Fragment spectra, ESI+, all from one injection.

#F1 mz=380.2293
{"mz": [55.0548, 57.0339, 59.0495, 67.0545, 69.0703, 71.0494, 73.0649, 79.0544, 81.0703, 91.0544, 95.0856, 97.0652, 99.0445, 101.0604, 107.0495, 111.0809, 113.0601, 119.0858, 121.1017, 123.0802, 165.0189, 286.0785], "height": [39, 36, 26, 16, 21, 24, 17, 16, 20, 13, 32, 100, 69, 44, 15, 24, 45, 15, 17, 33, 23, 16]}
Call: C17H34NO8+; most likely C17H30O8 as [M+NH4]+. No structure assigned. It comes off at 5.8 min.
Assigned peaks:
55.0548 C4H7+
57.0339 C3H5O+
59.0495 C3H7O+
67.0545 C5H7+
69.0703 C5H9+
71.0494 C4H7O+
73.0649 C4H9O+
79.0544 C6H7+
81.0703 C6H9+
91.0544 C7H7+
95.0856 C7H11+
97.0652 C6H9O+
99.0445 C5H7O2+
101.0604 C5H9O2+
107.0495 C7H7O+
111.0809 C7H11O+
113.0601 C6H9O2+
119.0858 C9H11+
121.1017 C9H13+
123.0802 C8H11O+
165.0189 C8H5O4+

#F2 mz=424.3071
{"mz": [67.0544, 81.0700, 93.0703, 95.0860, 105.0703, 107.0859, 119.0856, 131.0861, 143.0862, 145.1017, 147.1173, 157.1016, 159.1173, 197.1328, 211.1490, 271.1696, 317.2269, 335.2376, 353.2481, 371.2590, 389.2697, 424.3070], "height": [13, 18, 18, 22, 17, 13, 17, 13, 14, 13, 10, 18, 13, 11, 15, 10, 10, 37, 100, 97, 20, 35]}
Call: C24H42NO5+; most likely C24H38O5 as [M+NH4]+. No structure assigned. It comes off at 5.9 min.
Chance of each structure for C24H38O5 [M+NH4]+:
3-Dehydrocholic acid, CC(CCC(=O)O)C1CCC2C3C(O)CC4CC(=O)CCC4(C)C3CC(O)C12C: 0.41
CC(CCC(=O)O)C1CCC2C3CCC4CC(O)CC(=O)C4(C)C3CC(O)C12C: 0.04
CC(CCC(=O)O)C1CCC2C3C(=O)CC4CC(O)CCC4(C)C3C(O)CC12C: 0.03
something else: 0.52
Assigned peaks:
67.0544 C5H7+
81.0700 C6H9+
93.0703 C7H9+
95.0860 C7H11+
105.0703 C8H9+
107.0859 C8H11+
119.0856 C9H11+
131.0861 C10H11+
143.0862 C11H11+
145.1017 C11H13+
147.1173 C11H15+
157.1016 C12H13+
159.1173 C12H15+
197.1328 C15H17+
211.1490 C16H19+
335.2376 C24H31O+
353.2481 C24H33O2+
371.2590 C24H35O3+
389.2697 C24H37O4+
424.3070 C24H42NO5+ precursor

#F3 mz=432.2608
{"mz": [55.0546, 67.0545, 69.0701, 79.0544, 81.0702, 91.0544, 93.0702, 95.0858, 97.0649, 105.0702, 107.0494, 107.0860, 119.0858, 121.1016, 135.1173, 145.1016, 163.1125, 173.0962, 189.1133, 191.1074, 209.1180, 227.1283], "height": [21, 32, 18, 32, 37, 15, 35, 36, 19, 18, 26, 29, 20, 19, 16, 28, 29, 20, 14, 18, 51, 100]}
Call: C21H38NO8+; most likely C21H34O8 as [M+NH4]+. No structure assigned. It comes off at 5.9 min.
Assigned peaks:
55.0546 C4H7+
67.0545 C5H7+
69.0701 C5H9+
79.0544 C6H7+
81.0702 C6H9+
91.0544 C7H7+
93.0702 C7H9+
95.0858 C7H11+
97.0649 C6H9O+
105.0702 C8H9+
107.0494 C7H7O+
107.0860 C8H11+
119.0858 C9H11+
121.1016 C9H13+
135.1173 C10H15+
145.1016 C11H13+
163.1125 C11H15O+
173.0962 C12H13O+
189.1133 C9H17O4+
191.1074 C12H15O2+
209.1180 C12H17O3+
227.1283 C12H19O4+

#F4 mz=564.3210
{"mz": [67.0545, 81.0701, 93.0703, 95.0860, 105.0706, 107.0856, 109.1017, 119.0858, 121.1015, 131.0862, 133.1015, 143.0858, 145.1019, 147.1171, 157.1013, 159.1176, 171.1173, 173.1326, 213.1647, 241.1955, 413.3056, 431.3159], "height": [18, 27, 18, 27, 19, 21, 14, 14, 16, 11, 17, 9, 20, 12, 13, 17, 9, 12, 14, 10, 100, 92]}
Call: C27H50NO9S+; most likely C27H46O9S as [M+NH4]+. No structure assigned. It comes off at 6.0 min.
Assigned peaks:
67.0545 C5H7+
81.0701 C6H9+
93.0703 C7H9+
95.0860 C7H11+
105.0706 C8H9+
107.0856 C8H11+
109.1017 C8H13+
119.0858 C9H11+
121.1015 C9H13+
131.0862 C10H11+
133.1015 C10H13+
143.0858 C11H11+
145.1019 C11H13+
147.1171 C11H15+
157.1013 C12H13+
159.1176 C12H15+
171.1173 C13H15+
173.1326 C13H17+
213.1647 C16H21+
241.1955 C18H25+
413.3056 C24H45O3S+

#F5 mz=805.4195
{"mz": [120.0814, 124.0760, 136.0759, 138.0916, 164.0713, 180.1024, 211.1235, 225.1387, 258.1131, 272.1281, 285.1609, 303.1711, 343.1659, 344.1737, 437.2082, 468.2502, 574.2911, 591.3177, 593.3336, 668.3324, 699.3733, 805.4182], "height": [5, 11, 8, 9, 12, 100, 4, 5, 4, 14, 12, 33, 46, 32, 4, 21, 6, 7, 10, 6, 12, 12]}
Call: No annotation. It comes off at 6.0 min.

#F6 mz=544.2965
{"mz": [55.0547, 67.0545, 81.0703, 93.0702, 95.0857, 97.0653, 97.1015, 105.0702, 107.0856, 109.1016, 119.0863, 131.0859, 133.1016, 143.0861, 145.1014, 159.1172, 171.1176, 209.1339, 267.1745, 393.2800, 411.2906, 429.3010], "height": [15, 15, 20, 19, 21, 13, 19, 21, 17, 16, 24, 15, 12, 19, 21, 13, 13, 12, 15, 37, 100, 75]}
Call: C27H46NO8S+; most likely C27H42O8S as [M+NH4]+. No structure assigned. Class: Steroids and steroid derivatives. It comes off at 6.2 min.
Assigned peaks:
55.0547 C4H7+
67.0545 C5H7+
81.0703 C6H9+
93.0702 C7H9+
95.0857 C7H11+
97.0653 C6H9O+
97.1015 C7H13+
105.0702 C8H9+
107.0856 C8H11+
109.1016 C8H13+
119.0863 C9H11+
131.0859 C10H11+
133.1016 C10H13+
143.0861 C11H11+
145.1014 C11H13+
159.1172 C12H15+
171.1176 C13H15+
209.1339 C16H17+
267.1745 C19H23O+
393.2800 C24H41O2S+
411.2906 C24H43O3S+
429.3010 C24H45O4S+

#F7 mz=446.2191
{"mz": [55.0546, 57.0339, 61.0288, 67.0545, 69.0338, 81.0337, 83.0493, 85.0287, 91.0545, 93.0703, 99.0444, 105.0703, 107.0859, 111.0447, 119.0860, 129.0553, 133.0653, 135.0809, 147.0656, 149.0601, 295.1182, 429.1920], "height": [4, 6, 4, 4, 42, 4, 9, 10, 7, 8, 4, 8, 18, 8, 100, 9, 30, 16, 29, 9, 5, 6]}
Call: Unknown. It comes off at 6.3 min.

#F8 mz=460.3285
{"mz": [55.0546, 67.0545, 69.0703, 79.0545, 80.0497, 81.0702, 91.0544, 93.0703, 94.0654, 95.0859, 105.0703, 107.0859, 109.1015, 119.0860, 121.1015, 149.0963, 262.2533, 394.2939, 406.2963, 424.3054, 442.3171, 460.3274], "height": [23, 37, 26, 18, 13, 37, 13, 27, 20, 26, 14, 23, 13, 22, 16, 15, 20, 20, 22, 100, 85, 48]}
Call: Ion formula C24H46NO7+; adduct and structure open. It comes off at 6.4 min.
Assigned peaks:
55.0546 C4H7+
67.0545 C5H7+
69.0703 C5H9+
79.0545 C6H7+
80.0497 C5H6N+
81.0702 C6H9+
91.0544 C7H7+
93.0703 C7H9+
94.0654 C6H8N+
95.0859 C7H11+
105.0703 C8H9+
107.0859 C8H11+
109.1015 C8H13+
119.0860 C9H11+
121.1015 C9H13+
149.0963 C10H13O+
262.2533 C18H32N+
406.2963 C24H40NO4+
424.3054 C24H42NO5+
442.3171 C24H44NO6+
460.3274 C24H46NO7+ precursor

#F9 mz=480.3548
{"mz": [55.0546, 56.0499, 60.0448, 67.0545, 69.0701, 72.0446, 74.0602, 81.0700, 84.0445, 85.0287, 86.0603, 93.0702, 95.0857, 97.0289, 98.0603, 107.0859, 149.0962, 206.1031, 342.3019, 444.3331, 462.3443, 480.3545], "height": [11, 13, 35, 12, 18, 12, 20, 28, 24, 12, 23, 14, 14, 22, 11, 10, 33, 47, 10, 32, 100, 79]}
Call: C24H50NO8+; most likely C24H49NO8 as [M+H]+. No structure assigned. It comes off at 6.5 min.
Assigned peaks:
55.0546 C4H7+
56.0499 C3H6N+
60.0448 C2H6NO+
67.0545 C5H7+
69.0701 C5H9+
72.0446 C3H6NO+
74.0602 C3H8NO+
81.0700 C6H9+
84.0445 C4H6NO+
85.0287 C4H5O2+
86.0603 C4H8NO+
93.0702 C7H9+
95.0857 C7H11+
97.0289 C5H5O2+
98.0603 C5H8NO+
107.0859 C8H11+
149.0962 C10H13O+
206.1031 C8H16NO5+
342.3019 C20H40NO3+
444.3331 C24H46NO6+
462.3443 C24H48NO7+
480.3545 C24H50NO8+ precursor

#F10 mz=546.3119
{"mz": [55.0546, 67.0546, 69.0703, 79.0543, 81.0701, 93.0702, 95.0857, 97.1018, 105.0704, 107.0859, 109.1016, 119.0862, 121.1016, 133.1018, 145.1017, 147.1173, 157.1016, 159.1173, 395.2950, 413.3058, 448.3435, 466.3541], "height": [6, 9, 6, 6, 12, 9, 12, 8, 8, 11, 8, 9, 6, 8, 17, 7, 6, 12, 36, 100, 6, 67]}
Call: Ion formula C27H48NO8S+; adduct and structure open. It comes off at 6.5 min.
Assigned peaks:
55.0546 C4H7+
67.0546 C5H7+
69.0703 C5H9+
79.0543 C6H7+
81.0701 C6H9+
93.0702 C7H9+
95.0857 C7H11+
97.1018 C7H13+
105.0704 C8H9+
107.0859 C8H11+
109.1016 C8H13+
119.0862 C9H11+
121.1016 C9H13+
133.1018 C10H13+
145.1017 C11H13+
147.1173 C11H15+
157.1016 C12H13+
159.1173 C12H15+
413.3058 C24H45O3S+
448.3435 C27H46NO4+
466.3541 C27H48NO5+

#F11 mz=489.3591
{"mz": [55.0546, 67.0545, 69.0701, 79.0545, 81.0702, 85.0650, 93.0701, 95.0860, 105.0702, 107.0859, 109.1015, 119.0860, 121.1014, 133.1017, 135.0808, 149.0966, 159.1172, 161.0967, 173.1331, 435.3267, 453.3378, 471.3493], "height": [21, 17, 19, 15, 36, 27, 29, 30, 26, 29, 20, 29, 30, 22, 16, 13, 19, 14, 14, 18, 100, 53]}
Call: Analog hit: 2alpha,3beta,12alpha,21,24(R),25-Hexahydroxylanost-8-ene | CC(C)(O)C(O)CCC(CO)C1CCC2(C)C3=C(CC(O)C12C)C1(C)CC(O)C(O)C(C)(C)C1CC3 | [M+H-H2O]+ | delta -2.0157 | -H2. Ion formula C30H49O5+. The scaffold is a hypothesis. It comes off at 6.6 min.
Assigned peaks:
55.0546 C4H7+
67.0545 C5H7+
69.0701 C5H9+
79.0545 C6H7+
81.0702 C6H9+
93.0701 C7H9+
95.0860 C7H11+
105.0702 C8H9+
107.0859 C8H11+
109.1015 C8H13+
119.0860 C9H11+
121.1014 C9H13+
133.1017 C10H13+
159.1172 C12H15+
173.1331 C13H17+
435.3267 C30H43O2+
453.3378 C30H45O3+
471.3493 C30H47O4+

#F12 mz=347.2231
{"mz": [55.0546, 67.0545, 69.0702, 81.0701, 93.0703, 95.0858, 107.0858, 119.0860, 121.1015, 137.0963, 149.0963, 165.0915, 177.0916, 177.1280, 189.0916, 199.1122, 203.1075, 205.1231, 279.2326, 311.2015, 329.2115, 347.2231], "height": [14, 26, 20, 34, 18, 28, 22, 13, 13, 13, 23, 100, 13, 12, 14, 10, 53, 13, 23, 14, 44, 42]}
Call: C21H31O4+; most likely C21H30O4 as [M+H]+. No structure assigned. It comes off at 6.7 min.
Chance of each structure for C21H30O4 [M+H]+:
Cc1c(C)c2c(c(C)c1O)C=CC(C)(CCCC(C)CCC(=O)O)O2 (in silico): 0.13
something else: 0.87
Assigned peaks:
55.0546 C4H7+
67.0545 C5H7+
69.0702 C5H9+
81.0701 C6H9+
93.0703 C7H9+
95.0858 C7H11+
107.0858 C8H11+
119.0860 C9H11+
121.1015 C9H13+
137.0963 C9H13O+
149.0963 C10H13O+
165.0915 C10H13O2+
177.0916 C11H13O2+
177.1280 C12H17O+
189.0916 C12H13O2+
199.1122 C14H15O+
203.1075 C13H15O2+
205.1231 C13H17O2+
311.2015 C21H27O2+
329.2115 C21H29O3+
347.2231 C21H31O4+ precursor

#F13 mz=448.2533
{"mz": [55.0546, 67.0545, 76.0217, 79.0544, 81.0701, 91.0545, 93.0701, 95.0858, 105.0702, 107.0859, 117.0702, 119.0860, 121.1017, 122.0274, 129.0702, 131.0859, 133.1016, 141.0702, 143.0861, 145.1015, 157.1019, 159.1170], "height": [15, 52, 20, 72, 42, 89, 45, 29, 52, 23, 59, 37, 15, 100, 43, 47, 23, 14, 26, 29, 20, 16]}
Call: Ion formula probably C25H38NO4S+. It comes off at 6.8 min.
Assigned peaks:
55.0546 C4H7+
67.0545 C5H7+
76.0217 C2H6NS+
79.0544 C6H7+
81.0701 C6H9+
91.0545 C7H7+
93.0701 C7H9+
95.0858 C7H11+
105.0702 C8H9+
107.0859 C8H11+
117.0702 C9H9+
119.0860 C9H11+
121.1017 C9H13+
122.0274 C3H8NO2S+
129.0702 C10H9+
131.0859 C10H11+
133.1016 C10H13+
141.0702 C11H9+
143.0861 C11H11+
145.1015 C11H13+
157.1019 C12H13+
159.1170 C12H15+

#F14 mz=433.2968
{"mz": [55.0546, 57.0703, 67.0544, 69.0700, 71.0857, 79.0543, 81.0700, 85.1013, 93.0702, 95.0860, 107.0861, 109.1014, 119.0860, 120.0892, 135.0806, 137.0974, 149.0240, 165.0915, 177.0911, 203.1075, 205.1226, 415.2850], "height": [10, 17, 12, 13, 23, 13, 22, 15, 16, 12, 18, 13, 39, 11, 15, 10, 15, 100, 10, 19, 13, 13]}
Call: Ion formula C26H41O5+; adduct and structure open. It comes off at 6.9 min.
Assigned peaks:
55.0546 C4H7+
57.0703 C4H9+
67.0544 C5H7+
69.0700 C5H9+
71.0857 C5H11+
79.0543 C6H7+
81.0700 C6H9+
85.1013 C6H13+
93.0702 C7H9+
95.0860 C7H11+
107.0861 C8H11+
109.1014 C8H13+
119.0860 C9H11+
135.0806 C9H11O+
137.0974 C9H13O+
149.0240 C8H5O3+
165.0915 C10H13O2+
177.0911 C11H13O2+
203.1075 C13H15O2+
205.1226 C13H17O2+
415.2850 C26H39O4+

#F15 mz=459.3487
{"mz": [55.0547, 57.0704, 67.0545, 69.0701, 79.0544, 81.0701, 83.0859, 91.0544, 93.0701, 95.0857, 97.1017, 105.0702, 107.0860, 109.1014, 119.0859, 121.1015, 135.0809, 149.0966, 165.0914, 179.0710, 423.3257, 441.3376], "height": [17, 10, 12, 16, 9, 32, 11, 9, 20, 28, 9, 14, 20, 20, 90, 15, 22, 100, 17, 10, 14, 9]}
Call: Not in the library, but it fragments like Methyl glycyrrhetinate (COC(=O)C1(C)CCC2(C)CCC3(C)C(=CC(=O)C4C5(C)CCC(O)C(C)(C)C5CCC43C)C2C1) offset by -26.0157 = -C2H2. Formula C29H46O4, [M+H]+. Likely change: C2H2 fewer. The formula is firmer than the structure. It comes off at 7.0 min.
Assigned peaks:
55.0547 C4H7+
57.0704 C4H9+
67.0545 C5H7+
69.0701 C5H9+
79.0544 C6H7+
81.0701 C6H9+
83.0859 C6H11+
91.0544 C7H7+
93.0701 C7H9+
95.0857 C7H11+
97.1017 C7H13+
105.0702 C8H9+
107.0860 C8H11+
109.1014 C8H13+
119.0859 C9H11+
121.1015 C9H13+
135.0809 C9H11O+
149.0966 C10H13O+

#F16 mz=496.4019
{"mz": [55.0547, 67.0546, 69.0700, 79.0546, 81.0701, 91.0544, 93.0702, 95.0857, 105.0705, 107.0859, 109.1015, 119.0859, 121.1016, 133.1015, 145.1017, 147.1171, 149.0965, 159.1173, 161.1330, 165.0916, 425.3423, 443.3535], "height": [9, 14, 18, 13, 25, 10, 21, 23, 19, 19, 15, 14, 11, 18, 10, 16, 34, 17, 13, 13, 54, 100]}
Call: Level 3: related to the [M+NH4]+ ion of a known compound, CCC1C(O)C2C(CC(O)C3(C)C(C(C)CC(C)C(=O)O)CCC23)C2(C)CCC(O)CC12, with +C2H4 (+28.0313 Da). Formula C29H50O5, [M+NH4]+. The scaffold is a hypothesis. It comes off at 7.0 min.
Assigned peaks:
55.0547 C4H7+
67.0546 C5H7+
69.0700 C5H9+
79.0546 C6H7+
81.0701 C6H9+
91.0544 C7H7+
93.0702 C7H9+
95.0857 C7H11+
105.0705 C8H9+
107.0859 C8H11+
109.1015 C8H13+
119.0859 C9H11+
121.1016 C9H13+
133.1015 C10H13+
145.1017 C11H13+
147.1171 C11H15+
159.1173 C12H15+
161.1330 C12H17+
425.3423 C29H45O2+
443.3535 C29H47O3+

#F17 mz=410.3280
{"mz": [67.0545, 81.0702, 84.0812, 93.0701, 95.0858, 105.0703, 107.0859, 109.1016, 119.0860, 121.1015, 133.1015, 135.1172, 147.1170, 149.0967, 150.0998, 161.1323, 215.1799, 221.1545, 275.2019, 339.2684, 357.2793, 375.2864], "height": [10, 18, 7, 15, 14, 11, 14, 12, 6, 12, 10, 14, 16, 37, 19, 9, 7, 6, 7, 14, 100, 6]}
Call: Ion formula C24H44NO4+; adduct and structure open. It comes off at 7.1 min.
Assigned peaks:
67.0545 C5H7+
81.0702 C6H9+
93.0701 C7H9+
95.0858 C7H11+
105.0703 C8H9+
107.0859 C8H11+
109.1016 C8H13+
119.0860 C9H11+
121.1015 C9H13+
133.1015 C10H13+
135.1172 C10H15+
147.1170 C11H15+
149.0967 C10H13O+
161.1323 C12H17+
215.1799 C16H23+
221.1545 C14H21O2+
339.2684 C24H35O+
357.2793 C24H37O2+

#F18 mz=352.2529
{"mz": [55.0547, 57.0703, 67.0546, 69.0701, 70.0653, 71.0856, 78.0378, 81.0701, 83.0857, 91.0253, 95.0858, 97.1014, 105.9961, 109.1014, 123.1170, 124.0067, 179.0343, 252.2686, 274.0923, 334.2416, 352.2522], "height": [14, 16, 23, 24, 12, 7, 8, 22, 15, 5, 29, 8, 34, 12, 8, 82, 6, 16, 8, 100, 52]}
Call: C17H38NO4S+; most likely C17H37NO4S as [M+H]+. No structure assigned. It comes off at 7.1 min.
Chance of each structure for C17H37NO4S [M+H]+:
Capnine, CC(C)CCCCCCCCCCCC(O)C(N)CS(=O)(=O)O: 0.30
CCCCCCCCCCCCCCC(O)C(N)CS(=O)(=O)O (in silico): 0.08
something else: 0.62
Assigned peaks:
55.0547 C4H7+
57.0703 C4H9+
67.0546 C5H7+
69.0701 C5H9+
70.0653 C4H8N+
71.0856 C5H11+
78.0378 C2H8NS+
81.0701 C6H9+
83.0857 C6H11+
95.0858 C7H11+
97.1014 C7H13+
105.9961 C2H4NO2S+
109.1014 C8H13+
123.1170 C9H15+
124.0067 C2H6NO3S+
252.2686 C17H34N+
334.2416 C17H36NO3S+
352.2522 C17H38NO4S+ precursor

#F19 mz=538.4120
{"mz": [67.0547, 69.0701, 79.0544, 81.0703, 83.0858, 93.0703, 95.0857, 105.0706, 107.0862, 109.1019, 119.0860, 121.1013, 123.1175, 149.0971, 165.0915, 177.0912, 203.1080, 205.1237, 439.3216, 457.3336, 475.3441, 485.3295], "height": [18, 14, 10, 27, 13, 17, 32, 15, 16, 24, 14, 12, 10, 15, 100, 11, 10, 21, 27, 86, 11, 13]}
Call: C31H56NO6+; most likely C31H52O6 as [M+NH4]+. No structure assigned. It comes off at 7.5 min.
Assigned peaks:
67.0547 C5H7+
69.0701 C5H9+
79.0544 C6H7+
81.0703 C6H9+
83.0858 C6H11+
93.0703 C7H9+
95.0857 C7H11+
105.0706 C8H9+
107.0862 C8H11+
109.1019 C8H13+
119.0860 C9H11+
121.1013 C9H13+
123.1175 C9H15+
149.0971 C10H13O+
165.0915 C10H13O2+
177.0912 C11H13O2+
203.1080 C13H15O2+
205.1237 C13H17O2+
439.3216 C29H43O3+
457.3336 C29H45O4+
475.3441 C29H47O5+

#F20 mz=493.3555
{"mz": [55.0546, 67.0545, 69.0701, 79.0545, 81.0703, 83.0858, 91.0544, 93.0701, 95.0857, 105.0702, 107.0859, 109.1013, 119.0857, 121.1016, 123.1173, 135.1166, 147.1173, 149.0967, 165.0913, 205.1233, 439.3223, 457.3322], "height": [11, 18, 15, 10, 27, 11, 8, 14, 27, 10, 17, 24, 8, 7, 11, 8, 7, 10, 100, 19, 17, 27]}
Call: C29H49O6+; most likely C29H48O6 as [M+H]+. No structure assigned. Class: Prenol lipids. It comes off at 7.5 min.
Assigned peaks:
55.0546 C4H7+
67.0545 C5H7+
69.0701 C5H9+
79.0545 C6H7+
81.0703 C6H9+
83.0858 C6H11+
91.0544 C7H7+
93.0701 C7H9+
95.0857 C7H11+
105.0702 C8H9+
107.0859 C8H11+
109.1013 C8H13+
119.0857 C9H11+
121.1016 C9H13+
123.1173 C9H15+
135.1166 C10H15+
147.1173 C11H15+
149.0967 C10H13O+
165.0913 C10H13O2+
205.1233 C13H17O2+
439.3223 C29H43O3+
457.3322 C29H45O4+

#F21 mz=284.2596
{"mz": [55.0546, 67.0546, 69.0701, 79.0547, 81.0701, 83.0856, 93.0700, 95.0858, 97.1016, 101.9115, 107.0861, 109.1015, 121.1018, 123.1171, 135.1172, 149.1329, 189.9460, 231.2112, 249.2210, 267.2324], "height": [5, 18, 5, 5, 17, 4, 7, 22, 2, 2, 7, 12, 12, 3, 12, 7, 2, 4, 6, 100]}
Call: Ion formula C17H34NO2+; adduct and structure open. It comes off at 7.5 min.
Assigned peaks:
55.0546 C4H7+
67.0546 C5H7+
69.0701 C5H9+
79.0547 C6H7+
81.0701 C6H9+
83.0856 C6H11+
93.0700 C7H9+
95.0858 C7H11+
107.0861 C8H11+
109.1015 C8H13+
121.1018 C9H13+
135.1172 C10H15+
149.1329 C11H17+
249.2210 C17H29O+
267.2324 C17H31O2+

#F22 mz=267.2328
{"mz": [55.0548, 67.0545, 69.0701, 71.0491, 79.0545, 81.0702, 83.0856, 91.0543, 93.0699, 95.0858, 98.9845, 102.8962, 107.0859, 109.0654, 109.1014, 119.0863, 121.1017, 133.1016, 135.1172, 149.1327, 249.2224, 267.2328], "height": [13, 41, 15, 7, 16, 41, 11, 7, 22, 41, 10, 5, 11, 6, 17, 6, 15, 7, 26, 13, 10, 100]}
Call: Ion formula C17H31O2+; adduct and structure open. Possibly an in-source product of F21. It comes off at 7.5 min.
Assigned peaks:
55.0548 C4H7+
67.0545 C5H7+
69.0701 C5H9+
71.0491 C4H7O+
79.0545 C6H7+
81.0702 C6H9+
83.0856 C6H11+
91.0543 C7H7+
93.0699 C7H9+
95.0858 C7H11+
107.0859 C8H11+
109.0654 C7H9O+
109.1014 C8H13+
119.0863 C9H11+
121.1017 C9H13+
133.1016 C10H13+
135.1172 C10H15+
149.1327 C11H17+
249.2224 C17H29O+
267.2328 C17H31O2+ precursor

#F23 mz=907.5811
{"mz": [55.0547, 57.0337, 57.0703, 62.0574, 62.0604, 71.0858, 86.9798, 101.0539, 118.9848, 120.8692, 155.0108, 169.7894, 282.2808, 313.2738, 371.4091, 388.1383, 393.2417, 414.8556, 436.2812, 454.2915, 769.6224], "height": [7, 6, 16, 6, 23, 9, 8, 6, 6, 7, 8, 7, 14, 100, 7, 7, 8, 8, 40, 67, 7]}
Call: Ion formula C42H89N2O14P2+; adduct and structure open. Class: Glycerophospholipids. It comes off at 7.7 min.
Assigned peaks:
55.0547 C4H7+
57.0337 C3H5O+
57.0703 C4H9+
62.0604 C2H8NO+
71.0858 C5H11+
155.0108 C3H8O5P+
282.2808 C18H36NO+
313.2738 C19H37O3+

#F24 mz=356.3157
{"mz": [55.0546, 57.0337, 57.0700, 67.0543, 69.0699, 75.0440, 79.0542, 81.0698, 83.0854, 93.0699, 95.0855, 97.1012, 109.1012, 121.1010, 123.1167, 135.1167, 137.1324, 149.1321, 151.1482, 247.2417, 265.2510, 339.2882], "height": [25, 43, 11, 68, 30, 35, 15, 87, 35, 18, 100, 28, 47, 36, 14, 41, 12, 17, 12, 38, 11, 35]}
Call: Ion formula C21H42NO3+; adduct and structure open. It comes off at 7.9 min.
Assigned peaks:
55.0546 C4H7+
57.0337 C3H5O+
57.0700 C4H9+
67.0543 C5H7+
69.0699 C5H9+
75.0440 C3H7O2+
79.0542 C6H7+
81.0698 C6H9+
83.0854 C6H11+
93.0699 C7H9+
95.0855 C7H11+
97.1012 C7H13+
109.1012 C8H13+
121.1010 C9H13+
123.1167 C9H15+
135.1167 C10H15+
137.1324 C10H17+
149.1321 C11H17+
151.1482 C11H19+
247.2417 C18H31+
265.2510 C18H33O+
339.2882 C21H39O3+

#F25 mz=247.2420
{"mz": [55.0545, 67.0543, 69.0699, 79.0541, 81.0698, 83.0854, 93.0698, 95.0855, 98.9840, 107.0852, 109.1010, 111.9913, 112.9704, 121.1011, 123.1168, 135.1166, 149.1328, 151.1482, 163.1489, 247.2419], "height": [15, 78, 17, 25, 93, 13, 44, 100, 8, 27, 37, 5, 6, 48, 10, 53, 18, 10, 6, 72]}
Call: Ion formula C18H31+; adduct and structure open. It comes off at 7.9 min.
Assigned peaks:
55.0545 C4H7+
67.0543 C5H7+
69.0699 C5H9+
79.0541 C6H7+
81.0698 C6H9+
83.0854 C6H11+
93.0698 C7H9+
95.0855 C7H11+
107.0852 C8H11+
109.1010 C8H13+
121.1011 C9H13+
123.1168 C9H15+
135.1166 C10H15+
149.1328 C11H17+
151.1482 C11H19+
163.1489 C12H19+
247.2419 C18H31+ precursor

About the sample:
Source: Mus musculus
Acquired on: Q Exactive
Study: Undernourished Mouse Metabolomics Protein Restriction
